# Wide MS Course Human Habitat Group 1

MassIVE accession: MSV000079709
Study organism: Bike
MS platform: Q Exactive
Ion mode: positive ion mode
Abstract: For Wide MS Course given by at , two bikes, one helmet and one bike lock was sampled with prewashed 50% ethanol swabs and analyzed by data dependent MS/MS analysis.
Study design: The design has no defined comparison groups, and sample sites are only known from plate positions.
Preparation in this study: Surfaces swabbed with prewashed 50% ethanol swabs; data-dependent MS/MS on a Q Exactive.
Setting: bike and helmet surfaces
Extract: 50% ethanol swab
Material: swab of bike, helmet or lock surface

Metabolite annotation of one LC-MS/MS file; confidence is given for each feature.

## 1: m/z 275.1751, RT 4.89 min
large at m/z 85.1017 [C6H13+] / 98.0240 [C4H4NO2+] / 174.0548 [C10H8NO2+] / 182.1174 [C10H16NO2+].
medium at m/z 99.0273 / 102.1280 [C6H16N+] / 183.1208.
Ion C16H23N2O2+, likely [M+H]+ of C16H22N2O2; structure open. Confidence 0.96.

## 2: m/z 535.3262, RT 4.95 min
large at m/z 81.0704 [C6H9+] / 93.0702 [C7H9+] / 95.0859 [C7H11+] / 99.0444 [C5H7O2+] / 107.0857 [C8H11+] / 109.0650 [C7H9O+] / 109.1014 [C8H13+] / 119.0857 [C9H11+] / 121.1013 / 123.0805 / 125.0961 / 149.0959 / 535.3242 [precursor].
medium at m/z 79.0548 [C6H7+] / 83.0496 [C5H7O+] / 95.0495 [C6H7O+] / 97.1015 [C7H13+] / 105.0703 [C8H9+] / 111.0807 [C7H11O+] / 133.1013 / 135.0804 / 137.0961 [C9H13O+] / 145.1011 [C11H13+] / 147.1165 [C11H15+] / 153.0909 [C9H13O2+] / 163.1116 [C11H15O+] / 189.1141 / 227.1308.
Precursor ion composition C30H47O8+; no structure assigned.

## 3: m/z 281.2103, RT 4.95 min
large at m/z 81.0704 [C6H9+] / 83.0861 [C6H11+] / 93.0703 [C7H9+] / 95.0495 [C6H7O+] / 95.0859 [C7H11+] / 97.1016 [C7H13+] / 99.0444 / 99.0808 / 107.0858 [C8H11+] / 109.1014 [C8H13+] / 121.1013 / 135.1168 [C10H15+] / 137.0961 [C9H13O+] / 151.1116 [C10H15O+] / 263.2002 [C17H27O2+] / 281.2109 [precursor].
medium at m/z 79.0548 [C6H7+] / 105.0701 [C8H9+] / 109.0651 [C7H9O+] / 111.0807 [C7H11O+] / 119.0855 [C9H11+] / 123.0806 / 123.1169 [C9H15+] / 125.0962 / 133.1011 / 147.1168 [C11H15+] / 161.1323 [C12H17+] / 264.2041.
Level 3: related to the [M+H]+ ion of 8-[3-oxo-2-[(E)-pent-2-enyl]cyclopenten-1-yl]octanoic acid, CCC=CCC1=C(CCCCCCCC(=O)O)CCC1=O, with -C (-12.0000 Da). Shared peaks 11, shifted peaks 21. Ion C17H29O3+, neutral C17H28O3. The formula is firmer than the structure.
